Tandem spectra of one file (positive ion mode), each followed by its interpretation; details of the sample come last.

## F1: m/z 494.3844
**VERY STRONG (above 60% of base peak)** 413.342 [C28H45O2+ (loss of CH7NO3)]
**STRONG (25-60%)** 121.101 [C9H13+] 95.086 [C7H11+]
**MEDIUM (5-25%)** 107.086 [C8H11+] 191.179 [C14H23+] 189.164 [C14H21+] 203.180 [C15H23+] 119.086 [C9H11+] 109.102 [C8H13+] 93.070 [C7H9+] 133.101 [C10H13+] 135.117 [C10H15+] 177.164 [C13H21+] 81.071 [C6H9+] 123.117 [C9H15+] 105.070 [C8H9+] 69.071 [C5H9+] 147.117 [C11H15+] 67.055 [C5H7+] 161.133 [C12H17+] 91.055 [C7H7+] 149.132 [C11H17+]
What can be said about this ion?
Ion C29H52NO5+, likely [M+NH4]+ of C29H48O5; structure open. (p = 0.92). CE 27.5.

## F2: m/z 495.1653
**VERY STRONG (above 60% of base peak)** 83.050 [C5H7O+] 55.055 [C4H7+]
**MEDIUM (5-25%)** 395.113 [C22H19O7+ (loss of C5H8O2)] 367.118 [C21H19O6+ (loss of C6H8O3)] 269.045 [C15H9O5+] 312.063 [C17H12O6+•] 377.102 [C22H17O6+ (loss of C5H10O3)] 341.102 [C19H17O6+ (loss of C8H10O3)] 335.091 310.083 195.065 [C10H11O4+] 336.099 321.075
**WEAK (below 5%)** 184.073 305.080 363.087 [C21H15O6+ (loss of C6H12O3)] 365.103 [C21H17O6+ (loss of C6H10O3)] 297.039 107.086 [C8H11+] 263.071 [C17H11O3+] 291.066 [C18H11O4+] 303.064
Best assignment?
Ion formula C27H27O9+; adduct and structure open. (p = 1.00). CE 27.5.

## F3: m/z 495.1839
**VERY STRONG (above 60% of base peak)** 495.184 [precursor]
**STRONG (25-60%)** 451.194 [C21H32NaO9+ (loss of CO2)]
**MEDIUM (5-25%)** 409.183 [C19H30NaO8+ (loss of C3H2O3)] 247.130 [C13H20NaO3+]
**WEAK (below 5%)** 229.120 [C13H18NaO2+] 275.125 [C14H20NaO4+] 289.053 [C9H14NaO9+] 452.200 391.174 [C19H28NaO7+ (loss of C3H4O4)] 433.184 [C21H30NaO8+ (loss of CH2O3)] 164.072 477.172 136.076 85.029 105.070 91.055
Which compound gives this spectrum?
Ion C22H32NaO11+, likely [M+Na]+ of C22H32O11; structure open. (p = 0.92). CE 27.5.

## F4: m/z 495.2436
**VERY STRONG (above 60% of base peak)** 85.029 [C4H5O2+]
**STRONG (25-60%)** 113.096 [C7H13O+] 95.086 [C7H11+] 153.128 [C10H17O+] 97.029 [C5H5O2+] 171.138 [C10H19O2+] 69.034 [C4H5O+]
**MEDIUM (5-25%)** 145.050 [C6H9O4+] 127.039 [C6H7O3+] 127.112 [C8H15O+] 109.065 [C7H9O+] 81.034 [C5H5O+] 155.143 [C10H19O+] 61.029 [C2H5O2+] 109.102 [C8H13+] 57.071 [C4H9+] 67.055 [C5H7+] 213.149 [C12H21O3+] 99.081 [C6H11O+] 109.029 [C6H5O2+] 135.117 [C10H15+] 69.071 [C5H9+]
Which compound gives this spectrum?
Ion formula C22H39O12+; adduct and structure open. (p = 0.97). CE 27.5.

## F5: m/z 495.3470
**VERY STRONG (above 60% of base peak)** 495.347 [precursor]
**STRONG (25-60%)** 217.159 [C15H21O+]
**MEDIUM (5-25%)** 119.086 [C9H11+] 189.164 [C14H21+] 95.086 [C7H11+] 133.101 [C10H13+] 107.086 [C8H11+] 105.070 [C8H9+] 199.148 [C15H19+] 121.101 [C9H13+] 81.071 [C6H9+] 175.149 [C13H19+] 135.117 [C10H15+] 157.101 [C12H13+] 147.117 [C11H15+] 109.102 [C8H13+] 159.117 [C12H15+] 173.133 [C13H17+] 93.071 [C7H9+] 131.086 [C10H11+] 161.096 [C11H13O+] 227.143 [C16H19O+]
Identity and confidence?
Level 3: related to the [M+H-H2O]+ ion of enoxolone, CC1(C(=O)O)CCC2(C)CCC3(C)C(=CC(=O)C4C5(C)CCC(O)C(C)(C)C5CCC43C)C2C1, with +C2H2O (+42.0106 Da). That gives C32H47O4+. Treat the relationship as a lead only. CE 27.5.

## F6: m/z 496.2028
**VERY STRONG (above 60% of base peak)** 137.060 [C8H9O2+]
**MEDIUM (5-25%)** 122.036
**WEAK (below 5%)** 85.029 94.042
Which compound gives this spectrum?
Ion C20H34NO13+, likely [M+NH4]+ of C20H30O13; structure open. (p = 1.00). CE 27.5.

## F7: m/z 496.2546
**VERY STRONG (above 60% of base peak)** 83.050 [C5H7O+]
**MEDIUM (5-25%)** 55.055 [C4H7+] 91.055 [C7H7+] 129.070 [C10H9+] 117.070 [C9H9+] 141.070 [C11H9+] 128.062 [C10H8+•] 115.055 [C9H7+] 157.102 [C12H13+] 155.086 [C12H11+] 143.086 [C11H11+] 165.070 [C13H9+] 79.055 [C6H7+] 142.078 93.070 [C7H9+] 67.055 [C5H7+] 156.093 97.065 [C6H9O+] 153.070 [C12H9+] 95.050 [C6H7O+] 166.078
**WEAK (below 5%)** 199.111 [C14H15O+]
Identity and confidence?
Best ion formula, uncertain: C25H38NO9+. (p = 0.83). CE 27.5.

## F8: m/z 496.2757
**VERY STRONG (above 60% of base peak)** 213.186 [C13H25O2+]
**STRONG (25-60%)** 95.086 [C7H11+] 81.071 [C6H9+] 69.071 [C5H9+] 121.102 [C9H13+] 177.164 [C13H21+] 453.207 85.029 [C4H5O2+] 93.071 [C7H9+] 107.086 [C8H11+] 85.066 [C5H9O+] 105.070 [C8H9+] 145.102 [C11H13+] 135.117 [C10H15+] 195.175 [C13H23O+] 461.239 [C22H37O10+ (loss of H2O + NH3)] 79.055 [C6H7+] 67.055 [C5H7+] 109.028 [C6H5O2+] 95.050 [C6H7O+] 69.034 [C4H5O+] 452.198
Which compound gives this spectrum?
Ion C22H42NO11+, likely [M+NH4]+ of C22H38O11; structure open. (p = 0.92). CE 27.5.

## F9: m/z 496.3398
**VERY STRONG (above 60% of base peak)** 104.107 [C5H14NO+] 184.073 [C5H15NO4P+]
**STRONG (25-60%)** 86.097 [C5H12N+] 125.000 [C2H6O4P+]
**MEDIUM (5-25%)** 496.340 [precursor] 60.082 [C3H10N+] 478.329 [C24H49NO6P+ (loss of H2O)] 71.074
**WEAK (below 5%)** 98.985 [H4O4P+] 57.071
Annotation?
Lipid: LPC 16:0 (C24H50NO7P, [M+H]+). CE 27.5.

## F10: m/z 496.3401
**VERY STRONG (above 60% of base peak)** 184.073 [C5H15NO4P+]
**STRONG (25-60%)** 86.097 [C5H12N+]
**MEDIUM (5-25%)** 125.000 [C2H6O4P+] 60.082 [C3H10N+]
**WEAK (below 5%)** 104.107 71.074 98.985 496.347
What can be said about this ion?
Lipid: LPC 16:0 (C24H50NO7P, [M+H]+). CE 27.5.

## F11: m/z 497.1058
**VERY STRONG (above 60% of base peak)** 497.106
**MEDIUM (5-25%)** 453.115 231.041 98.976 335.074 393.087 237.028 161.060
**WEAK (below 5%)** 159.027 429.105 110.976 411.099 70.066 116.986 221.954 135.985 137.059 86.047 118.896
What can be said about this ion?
Unassigned. CE 27.5.

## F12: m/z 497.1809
**VERY STRONG (above 60% of base peak)** 83.050 [C5H7O+] 207.102 [C12H15O3+] 55.055 [C4H7+]
**STRONG (25-60%)** 132.057 [C9H8O+•] 81.071 [C6H9+] 93.071 [C7H9+] 95.086 [C7H11+] 67.055 [C5H7+]
**MEDIUM (5-25%)** 91.055 [C7H7+] 119.086 [C9H11+] 85.029 [C4H5O2+] 79.055 [C6H7+] 61.029 [C2H5O2+] 147.081 [C10H11O+] 119.049 [C8H7O+] 107.086 [C8H11+] 105.070 [C8H9+] 121.102 [C9H13+] 397.129 [C22H21O7+ (loss of C5H8O2)] 179.107 [C11H15O2+] 323.091 97.029 [C5H5O2+]
Identity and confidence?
Ion formula C27H29O9+; adduct and structure open. (p = 0.99). CE 27.5.

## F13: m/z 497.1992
**VERY STRONG (above 60% of base peak)** 497.199 [precursor]
**STRONG (25-60%)** 453.210 [C21H34NaO9+ (loss of CO2)]
**MEDIUM (5-25%)** 411.199 [C19H32NaO8+ (loss of C3H2O3)] 289.053 [C9H14NaO9+] 95.050 [C6H7O+]
**WEAK (below 5%)** 136.076 479.190 [C22H32NaO10+ (loss of H2O)] 164.071 435.202 245.064 [C8H14NaO7+] 105.070 [C8H9+] 271.043 [C9H12NaO8+] 393.187 454.213 81.071 [C6H9+] 227.053 [C8H12NaO6+] 249.147 93.071 109.028 67.055 107.086 231.136
What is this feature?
Ion C22H34NaO11+, likely [M+Na]+ of C22H34O11; structure open. (p = 0.91). CE 27.5.

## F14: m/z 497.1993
**VERY STRONG (above 60% of base peak)** 497.199 [precursor]
**STRONG (25-60%)** 453.210 [C21H34NaO9+ (loss of CO2)]
**MEDIUM (5-25%)** 411.199 [C19H32NaO8+ (loss of C3H2O3)] 289.053 [C9H14NaO9+]
**WEAK (below 5%)** 479.191 [C22H32NaO10+ (loss of H2O)] 249.146 [C13H22NaO3+] 245.063 [C8H14NaO7+] 119.086 [C9H11+] 393.189 [C19H30NaO7+ (loss of C3H4O4)] 435.201 [C21H32NaO8+ (loss of CH2O3)] 105.070 [C8H9+] 454.214 231.136 [C13H20NaO2+] 391.173 [C19H28NaO7+ (loss of C3H6O4)] 147.117 [C11H15+] 435.155 91.055 107.086 137.060 277.142 70.066 173.133
Which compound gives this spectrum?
Ion C22H34NaO11+, likely [M+Na]+ of C22H34O11; structure open. (p = 0.91). CE 27.5.

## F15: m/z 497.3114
**VERY STRONG (above 60% of base peak)** 81.071 [C6H9+] 69.071 [C5H9+] 95.086 [C7H11+] 109.102 [C8H13+] 69.034 [C4H5O+] 67.055 [C5H7+]
**STRONG (25-60%)** 107.086 [C8H11+] 55.055 [C4H7+] 85.066 [C5H9O+] 123.117 [C9H15+] 93.071 [C7H9+] 85.029 [C4H5O2+] 83.086 [C6H11+] 121.101 [C9H13+] 105.070 [C8H9+] 119.086 [C9H11+] 133.101 [C10H13+] 357.280 [C24H37O2+ (loss of C3H8O6)] 91.055 [C7H7+] 57.071 [C4H9+] 127.039 [C6H7O3+] 242.058 [C14H10O4+•]
Which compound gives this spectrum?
Ion formula C27H45O8+; adduct and structure open. (p = 0.97). CE 27.5.

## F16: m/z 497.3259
**VERY STRONG (above 60% of base peak)** 497.326 [precursor] 189.164 [C14H21+] 119.086 [C9H11+]
**STRONG (25-60%)** 133.101 [C10H13+] 95.086 [C7H11+] 107.086 [C8H11+] 159.117 [C12H15+] 121.101 [C9H13+] 147.117 [C11H15+] 105.070 [C8H9+]
**MEDIUM (5-25%)** 135.117 [C10H15+] 93.071 [C7H9+] 81.071 [C6H9+] 145.101 [C11H13+] 409.309 109.102 [C8H13+] 161.133 [C12H17+] 479.359 187.112 451.321 [C30H43O3+ (loss of CH2O2)] 91.055 [C7H7+] 131.086 [C10H11+]
Annotation?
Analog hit: enoxolone | CC1(C(=O)O)CCC2(C)CCC3(C)C(=CC(=O)C4C5(C)CCC(O)C(C)(C)C5CCC43C)C2C1 | [M+H-H2O]+ | delta +43.9898 | +CO2. Ion formula C31H45O5+. Reads as a carboxyl group added. The link is tentative. CE 27.5.

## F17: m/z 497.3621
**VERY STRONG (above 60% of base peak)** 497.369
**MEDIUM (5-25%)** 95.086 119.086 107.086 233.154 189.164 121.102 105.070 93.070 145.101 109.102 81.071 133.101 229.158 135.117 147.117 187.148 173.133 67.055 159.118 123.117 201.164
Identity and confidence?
Not annotated. CE 27.5.

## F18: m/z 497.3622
**VERY STRONG (above 60% of base peak)** 189.164 [C14H21+]
**STRONG (25-60%)** 229.159 [C16H21O+] 233.154 [C15H21O2+] 119.086 [C9H11+] 497.363 [precursor]
**MEDIUM (5-25%)** 133.101 [C10H13+] 147.117 [C11H15+] 249.185 [C16H25O2+] 215.143 [C15H19O+] 105.070 [C8H9+] 247.170 [C16H23O2+] 479.352 [C32H47O3+ (loss of H2O)] 95.086 [C7H11+] 107.086 [C8H11+] 145.101 [C11H13+] 81.071 [C6H9+] 69.005 175.112 [C12H15O+] 109.101 [C8H13+] 121.101 [C9H13+] 93.070 [C7H9+] 187.148 [C14H19+]
What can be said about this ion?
Ion formula C32H49O4+; adduct and structure open. (p = 1.00). CE 27.5.

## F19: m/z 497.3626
**VERY STRONG (above 60% of base peak)** 497.364 [precursor]
**STRONG (25-60%)** 189.164 [C14H21+] 233.154 [C15H21O2+] 95.086 [C7H11+] 119.086 [C9H11+] 107.086 [C8H11+] 81.071 [C6H9+] 437.343 [C30H45O2+ (loss of C2H4O2)] 147.117 [C11H15+]
**MEDIUM (5-25%)** 123.117 [C9H15+] 121.101 [C9H13+] 133.101 [C10H13+] 109.102 [C8H13+] 161.133 [C12H17+] 69.071 [C5H9+] 93.070 [C7H9+] 105.070 [C8H9+] 89.060 419.332 [C30H43O+ (loss of C2H6O3)] 145.101 [C11H13+] 135.117 [C10H15+] 479.352 [C32H47O3+ (loss of H2O)]
Identity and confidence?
Ion formula C32H49O4+; adduct and structure open. (p = 1.00). CE 27.5.

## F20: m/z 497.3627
**VERY STRONG (above 60% of base peak)** 479.352 [C32H47O3+ (loss of H2O)]
**MEDIUM (5-25%)** 95.086 [C7H11+] 437.341 173.133 [C13H17+] 81.071 [C6H9+] 107.086 [C8H11+] 119.086 [C9H11+] 133.101 [C10H13+] 109.102 [C8H13+] 281.190 [C20H25O+] 497.363 [precursor] 145.101 [C11H13+] 159.117 [C12H15+] 147.117 [C11H15+] 480.356 69.071 [C5H9+] 105.070 [C8H9+] 123.117 [C9H15+] 93.070 [C7H9+] 121.101 [C9H13+] 263.179 189.164 [C14H21+]
What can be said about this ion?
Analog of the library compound (CC(=O)OC1CCC2(C)C3=C(CCC2C1(C)C)C1(C)CCC2(C)C(C(C)C)CCC2C1(C)C(=O)C3); mass difference +13.9793, +O -H2. So [M+H]+ of C32H48O4. The scaffold is a hypothesis. CE 27.5.

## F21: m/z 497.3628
**VERY STRONG (above 60% of base peak)** 479.352 [C32H47O3+ (loss of H2O)]
**MEDIUM (5-25%)** 95.086 [C7H11+] 497.362 [precursor] 437.341 [C30H45O2+ (loss of C2H4O2)] 173.133 [C13H17+] 81.071 [C6H9+] 480.355 133.101 [C10H13+] 119.086 [C9H11+] 69.071 [C5H9+] 107.086 [C8H11+] 109.102 [C8H13+] 159.117 [C12H15+] 145.101 [C11H13+] 419.330
**WEAK (below 5%)** 105.070 [C8H9+] 121.101 [C9H13+] 67.055 [C5H7+] 131.086 [C10H11+] 55.055 [C4H7+] 93.071 [C7H9+] 189.164 [C14H21+]
What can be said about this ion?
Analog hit: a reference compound | CC(=O)OC1CCC2(C)C3=C(CCC2C1(C)C)C1(C)CCC2(C)C(C(C)C)CCC2C1(C)C(=O)C3 | [M+H]+ | delta +13.9793 | +O -H2. That gives C32H48O4 ([M+H]+). The scaffold is a hypothesis. CE 27.5.

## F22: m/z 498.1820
**VERY STRONG (above 60% of base peak)** 157.050 [C7H9O4+] 125.024 [C6H5O3+]
**STRONG (25-60%)** 85.029 [C4H5O2+]
**MEDIUM (5-25%)** 97.029 [C5H5O2+] 145.050 [C6H9O4+] 127.039 [C6H7O3+]
**WEAK (below 5%)** 139.039 [C7H7O3+] 69.034 [C4H5O+] 193.051 [C10H9O4+] 223.060 245.051 109.029 81.034 111.044 163.060 181.050 56.966 137.060 61.029 91.040 217.019 158.053
Annotation?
Ion C19H32NO14+, likely [M+NH4]+ of C19H28O14; structure open. (p = 0.97). CE 27.5.
Structure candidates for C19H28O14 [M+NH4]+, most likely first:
COc1cc(OC2OC(COC3OC(CO)C(O)C(O)C3O)C(O)C(O)C2O)cc(O)c1O (in silico), p=9%
COc1c(O)cc(OC2OC(COC3OC(CO)C(O)C(O)C3O)C(O)C(O)C2O)cc1O (in silico), p=4%
not listed, p=87%

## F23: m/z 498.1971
**VERY STRONG (above 60% of base peak)** 120.081 [C8H10N+]
**STRONG (25-60%)** 166.087 [C9H12NO2+]
**MEDIUM (5-25%)** 137.060 [C8H9O2+] 103.055 [C8H7+]
**WEAK (below 5%)** 121.085 149.060 131.049 287.733 197.081 246.056 52.987 256.258 292.258 61.977 167.904
Which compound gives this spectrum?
Ion formula C23H32NO11+; adduct and structure open. (p = 0.94). CE 27.5.

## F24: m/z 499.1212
**VERY STRONG (above 60% of base peak)** 499.121 [precursor]
**STRONG (25-60%)** 455.131 [C22H24NaO9+ (loss of CO2)]
**MEDIUM (5-25%)** 271.043 [C9H12NaO8+] 95.086 [C7H11+] 251.068 [C14H12NaO3+] 413.121 [C20H22NaO8+ (loss of C3H2O3)] 227.052 [C8H12NaO6+]
**WEAK (below 5%)** 91.055 [C7H7+] 456.133 67.055 [C5H7+] 81.071 [C6H9+] 119.086 [C9H11+] 69.071 81.034 105.070 93.071 279.064 133.102 159.117 79.055 135.081 145.102
What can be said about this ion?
Ion C23H24NaO11+, likely [M+Na]+ of C23H24O11; structure open. (p = 0.94). CE 27.5.
Structure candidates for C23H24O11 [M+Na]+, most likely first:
O=C(O)CC(=O)OCC1OC(Oc2ccccc2COC(=O)c2ccccc2)C(O)C(O)C1O (in silico), p=20%
not listed, p=80%

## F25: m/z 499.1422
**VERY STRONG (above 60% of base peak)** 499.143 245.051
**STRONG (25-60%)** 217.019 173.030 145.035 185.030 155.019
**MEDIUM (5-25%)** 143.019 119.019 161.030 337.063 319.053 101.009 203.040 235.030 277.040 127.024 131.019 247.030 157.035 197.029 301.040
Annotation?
No confident match or formula. CE 27.5.

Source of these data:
Species named by the depositors: Platycodon grandiflorus
Acquired on: Q Exactive
Title: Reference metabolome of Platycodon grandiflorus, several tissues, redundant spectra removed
